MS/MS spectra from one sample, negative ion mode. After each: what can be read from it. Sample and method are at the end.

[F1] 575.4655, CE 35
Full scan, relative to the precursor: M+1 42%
575.4655:999[C36H63O5- precursor] 557.4547:162[C36H61O4- loss of H2O] 531.4778:72[C35H63O3- loss of CO2] 513.4669:56[C35H61O2- loss of CH2O3] 97.0835:33 282.9982:33 201.8063:30 102.0242:30
What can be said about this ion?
Likely formula C36H64O5 ([M-H]-, ion C36H63O5-). RT 162 s.

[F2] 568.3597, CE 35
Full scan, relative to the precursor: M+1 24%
283.2627:999[C18H35O2-] 508.3387:859[C25H51NO7P- loss of C2H4O2] 124.0584:198 296.9211:192 274.9105:176 267.7540:171 217.0488:167 207.1528:167 188.0313:165[C3H11NO6P-] 251.2361:164[C17H31O-] 452.3589:162 150.0192:151[C7H4NO3-]
Best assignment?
lysophosphatidylcholine; LPC 18:0; C26H54NO7P; [M+HCOO]-. RT 166 s.

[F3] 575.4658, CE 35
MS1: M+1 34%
575.4662:999[C36H63O5- precursor] 531.4752:287[C35H63O3- loss of CO2] 557.4561:184[C36H61O4- loss of H2O] 513.4656:73[C35H61O2- loss of CH2O3] 303.0535:63 485.4291:61 400.2815:57 219.8537:57 112.9811:55 317.3046:55[C19H41O3-]
Annotation?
Likely formula C36H64O5 ([M-H]-, ion C36H63O5-). RT 173 s.

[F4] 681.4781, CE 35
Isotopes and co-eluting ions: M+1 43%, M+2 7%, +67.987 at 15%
635.4727:999[C35H63N4O6- loss of CH2O2] 410.3366:395[C23H44N3O3-] 392.3257:281[C23H42N3O2-] 440.3470:198[C24H46N3O4-] 168.1132:96[C8H14N3O-] 411.2586:88[C20H35N4O5-] 130.0865:67[C6H12NO2-] 170.1683:57 233.0849:56 319.8187:54 296.6774:53 543.9602:51 204.0669:48[C11H10NO3-]
What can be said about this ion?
Ion formula C36H65N4O8-; adduct and structure open. RT 183 s.

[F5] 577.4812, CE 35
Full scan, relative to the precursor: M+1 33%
577.4806:999[C36H65O5- precursor] 559.4695:253[C36H63O4- loss of H2O] 515.4800:165[C35H63O2- loss of CH2O3] 533.4919:102[C35H65O3- loss of CO2] 419.9562:41 499.2292:35 100.0238:34 546.8052:31 166.1717:30 199.8669:28 82.0326:26
What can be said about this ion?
Likely formula C36H66O5 ([M-H]-, ion C36H65O5-). RT 181 s.

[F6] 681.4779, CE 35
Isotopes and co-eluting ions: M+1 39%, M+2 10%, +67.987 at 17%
635.4720:999[C35H63N4O6- loss of CH2O2] 424.3518:269[C24H46N3O3-] 406.3414:235[C24H44N3O2-] 454.3624:99[C25H48N3O4-] 116.0708:62[C5H10NO2-] 186.1233:47[C8H16N3O2-] 397.2429:47[C19H33N4O5-] 168.1128:42[C8H14N3O-] 323.2680:33 254.2472:32 215.1388:22 284.2322:21
What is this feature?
Ion formula C36H65N4O8-; adduct and structure open. RT 189 s.

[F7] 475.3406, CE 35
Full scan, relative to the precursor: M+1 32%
475.3407:999[C29H47O5- precursor] 165.0549:589[C9H9O3-] 209.0446:121[C10H9O5-] 137.0602:80[C8H9O2-] 181.0498:54[C9H9O4-] 429.3368:20 136.0525:17 118.9341:14 322.9508:13 252.0267:13 227.9470:13 149.8615:12 225.9476:12 464.0852:12 122.0371:12
What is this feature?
Ion formula C29H47O5-; adduct and structure open. RT 171 s.

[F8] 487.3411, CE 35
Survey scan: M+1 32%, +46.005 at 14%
177.0548:999[C10H9O3-] 487.3412:993[C30H47O5- precursor] 149.0600:815[C9H9O2-] 415.3571:500[C28H47O2- loss of C2O3] 443.3517:398[C29H47O3- loss of CO2] 400.3335:359 121.0653:211[C8H9O-] 428.3051:105 109.9753:101 80.0500:100 484.5228:99 127.0343:97 180.0586:92 394.0968:88 223.9460:84 107.1453:83
What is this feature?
Likely formula C30H48O5 ([M-H]-, ion C30H47O5-). Class: Prenol lipids. RT 176 s.

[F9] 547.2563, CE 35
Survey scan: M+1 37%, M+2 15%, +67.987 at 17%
441.1934:999[C28H26FN2O2-] 459.2039:85[C29H26F3N2- loss of C4H8O2] 503.4456:26
Annotation?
Formula only (level 4): C33H35F3N2O2, [M-H]-. RT 187 s.

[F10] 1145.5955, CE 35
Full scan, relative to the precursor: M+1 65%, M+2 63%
956.5392:999 216.1227:694 928.5090:642 1145.5950:380[C54H90ClN6O18- precursor] 757.4211:334 188.0915:258[C8H14NO4-] 586.3323:186 387.2115:183 1109.6246:118[C54H89N6O18- loss of HCl] 605.9029:93 624.5212:88 236.1900:77[C11H27ClN3-] 116.0710:77[C5H10NO2-] 155.0680:68 173.1486:67 181.0314:62
Identity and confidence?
Likely formula C54H90N6O18 ([M+Cl]-, ion C54H90ClN6O18-). RT 199 s.
Possible structures for C54H90N6O18 [M+Cl]- (probability): valinomycin, CC1OC(=O)C(C(C)C)N=C(O)C(C(C)C)OC(=O)C(C(C)C)N=C(O)C(C)OC(=O)C(C(C)C)N=C(O)C(C(C)C)OC(=O)C(C(C)C)N=C(O)C(C)OC(=O)C(C(C)C)N=C(O)C(C(C)C)OC(=O)C(C(C)C)N=C1O, p=34% | CC1NC(=O)C(C(C)C)OC(=O)C(C(C)C)NC(=O)C(C(C)C)OC(=O)C(C)NC(=O)C(C(C)C)OC(=O)C(C(C)C)NC(=O)C(C(C)C)OC(=O)C(C)NC(=O)C(C(C)C)OC(=O)C(C(C)C)NC(=O)C(C(C)C)OC1=O (in silico), p=9% | CC1OC(=O)C(C(C)C)NC(=O)C(C(C)C)NC(=O)C(C(C)C)OC(=O)C(C)OC(=O)C(C(C)C)NC(=O)C(C(C)C)OC(=O)C(C(C)C)NC(=O)C(C)OC(=O)C(C(C)C)NC(=O)C(C(C)C)OC(=O)C(C(C)C)NC1=O, p=8% | none of these, p=49%

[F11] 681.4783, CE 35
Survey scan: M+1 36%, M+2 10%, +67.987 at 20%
635.4719:999[C35H63N4O6- loss of CH2O2] 424.3521:256[C24H46N3O3-] 406.3413:235[C24H44N3O2-] 454.3624:98[C25H48N3O4-] 116.0707:70[C5H10NO2-] 397.2431:70[C19H33N4O5-] 168.1134:59[C8H14N3O-] 635.5315:49 254.2467:30 140.0281:30 521.5111:29 192.8415:28 610.0886:28 148.8941:28 410.8576:27 345.3400:27 110.9035:27 305.9721:26 146.1851:25 622.8742:25 270.2852:24 177.0799:24 107.0927:23
Identity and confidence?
Ion formula C36H65N4O8-; adduct and structure open. RT 195 s.

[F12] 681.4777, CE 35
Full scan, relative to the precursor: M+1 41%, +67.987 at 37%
635.4720:999[C35H63N4O6- loss of CH2O2] 410.3351:281[C23H44N3O3-] 392.3257:262[C23H42N3O2-] 424.3513:190[C24H46N3O3-] 104.8931:185 550.8236:139 130.0866:138[C6H12NO2-] 517.7422:130 106.9829:128 96.0594:122
What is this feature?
Ion formula C36H65N4O8-; adduct and structure open. RT 186 s.

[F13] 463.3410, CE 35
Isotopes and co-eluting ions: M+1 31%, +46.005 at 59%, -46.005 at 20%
419.3514:999[C27H47O3- loss of CO2] 136.0524:60 123.0443:38 278.3376:37 257.8442:35 382.2085:33 244.0440:33 445.2628:33 105.0409:30 93.0123:30
What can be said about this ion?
Ion formula C28H47O5-; adduct and structure open. Class: Prenol lipids. RT 163 s.

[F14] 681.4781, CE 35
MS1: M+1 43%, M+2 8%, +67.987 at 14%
635.4721:999[C35H63N4O6- loss of CH2O2] 392.3257:272[C23H42N3O2-] 410.3362:262[C23H44N3O3-] 440.3466:147[C24H46N3O4-] 130.0864:89[C6H12NO2-] 168.1129:81[C8H14N3O-] 186.1235:65[C8H16N3O2-] 635.5316:47 411.2606:37 309.2537:34 104.8976:33 158.9750:31 240.2326:28 87.0710:28 102.9568:25
Annotation?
Ion formula C36H65N4O8-; adduct and structure open. RT 180 s.

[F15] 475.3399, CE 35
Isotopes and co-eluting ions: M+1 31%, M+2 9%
475.3406:999[C29H47O5- precursor] 165.0546:420[C9H9O3-] 209.0441:108[C10H9O5-] 137.0598:64[C8H9O2-] 181.0497:24[C9H9O4-] 429.2856:21 236.1206:17
Which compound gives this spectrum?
Ion formula C29H47O5-; adduct and structure open. RT 165 s.

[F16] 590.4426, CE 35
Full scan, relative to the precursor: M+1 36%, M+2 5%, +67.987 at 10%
590.4436:999[C32H64NO6S- precursor] 350.2353:279[C17H36NO4S-] 392.2462:61[C19H38NO5S-] 132.8562:24 530.5150:18 333.2105:18[C17H33O4S-] 174.9659:17 514.0663:17 318.9210:16 463.3475:16[C25H51O5S-]
Identity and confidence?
Likely formula C32H65NO6S ([M-H]-, ion C32H64NO6S-). Class: Fatty Acyls. RT 189 s.

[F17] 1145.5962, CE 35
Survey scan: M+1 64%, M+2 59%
956.5405:999 216.1228:834 928.5104:669 1145.5955:447[C54H90ClN6O18- precursor] 188.0918:381 586.3295:248 757.4213:233 387.2117:211 1109.6134:118[C54H89N6O18- loss of HCl] 985.8004:105 1143.9896:101 223.7916:97 702.7924:93 358.3293:82[C21H44NO3-] 138.1831:76 139.8963:68 143.0584:60
What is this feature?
Likely formula C54H90N6O18 ([M+Cl]-, ion C54H90ClN6O18-). RT 193 s.
Possible structures for C54H90N6O18 [M+Cl]- (probability): valinomycin, CC1OC(=O)C(C(C)C)N=C(O)C(C(C)C)OC(=O)C(C(C)C)N=C(O)C(C)OC(=O)C(C(C)C)N=C(O)C(C(C)C)OC(=O)C(C(C)C)N=C(O)C(C)OC(=O)C(C(C)C)N=C(O)C(C(C)C)OC(=O)C(C(C)C)N=C1O, p=34% | CC1NC(=O)C(C(C)C)OC(=O)C(C(C)C)NC(=O)C(C(C)C)OC(=O)C(C)NC(=O)C(C(C)C)OC(=O)C(C(C)C)NC(=O)C(C(C)C)OC(=O)C(C)NC(=O)C(C(C)C)OC(=O)C(C(C)C)NC(=O)C(C(C)C)OC1=O (in silico), p=9% | CC1OC(=O)C(C(C)C)NC(=O)C(C(C)C)NC(=O)C(C(C)C)OC(=O)C(C)OC(=O)C(C(C)C)NC(=O)C(C(C)C)OC(=O)C(C(C)C)NC(=O)C(C)OC(=O)C(C(C)C)NC(=O)C(C(C)C)OC(=O)C(C(C)C)NC1=O, p=8% | none of these, p=49%

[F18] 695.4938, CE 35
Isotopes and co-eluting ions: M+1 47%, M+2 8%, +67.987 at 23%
649.4874:999[C36H65N4O6- loss of CH2O2] 406.3411:300[C24H44N3O2-] 424.3518:275[C24H46N3O3-] 454.3624:125[C25H48N3O4-] 168.1130:61[C8H14N3O-] 411.2583:53[C20H35N4O5-] 323.2678:53 186.1232:45[C8H16N3O2-] 116.0708:42[C5H10NO2-] 298.2479:38 130.0862:35 254.2473:33 229.1541:22
Annotation?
Ion formula C37H67N4O8-; adduct and structure open. RT 195 s.

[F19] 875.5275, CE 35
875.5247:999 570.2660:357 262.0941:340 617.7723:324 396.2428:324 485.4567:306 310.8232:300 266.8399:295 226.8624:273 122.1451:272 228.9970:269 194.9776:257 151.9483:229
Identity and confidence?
Unassigned. RT 168 s.

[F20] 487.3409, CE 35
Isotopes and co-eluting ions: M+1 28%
149.0601:999[C9H9O2-] 487.3418:811[C30H47O5- precursor] 177.0549:795[C10H9O3-] 443.3518:533[C29H47O3- loss of CO2] 400.3330:474 415.3572:320[C28H47O2- loss of C2O3] 313.8389:254 75.9615:251 138.0106:245 174.1067:242 177.0723:226 174.0206:222 287.1264:218[C17H19O4-] 99.9062:213
What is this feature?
Likely formula C30H48O5 ([M-H]-, ion C30H47O5-). RT 182 s.

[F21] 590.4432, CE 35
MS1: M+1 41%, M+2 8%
590.4436:999[C32H64NO6S- precursor] 350.2352:300[C17H36NO4S-] 392.2455:69[C19H38NO5S-] 333.2077:19[C17H33O4S-] 232.2127:14
Annotation?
Likely formula C32H65NO6S ([M-H]-, ion C32H64NO6S-). Class: Fatty Acyls. RT 192 s.

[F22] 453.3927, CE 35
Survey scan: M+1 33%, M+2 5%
453.3928:999[C28H53O4- precursor] 391.3925:337[C27H51O- loss of CH2O3] 112.9848:293 435.3821:150[C28H51O3- loss of H2O] 248.9591:60 180.9723:39 248.8981:34 316.8855:29 86.9420:16 180.9115:16
Annotation?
Likely formula C28H54O4 ([M-H]-, ion C28H53O4-). Class: Fatty Acyls. RT 185 s.

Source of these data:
Organism: Homo sapiens
Mass spectrometer: Obitrap ID-X Tribrid
Clinical group: deceased body donor
Time: 219 days post-mortem
Material: tibial bone
Decomposition stage: Skeletonised
Method: HILIC, negative ESI, metabolomics
Data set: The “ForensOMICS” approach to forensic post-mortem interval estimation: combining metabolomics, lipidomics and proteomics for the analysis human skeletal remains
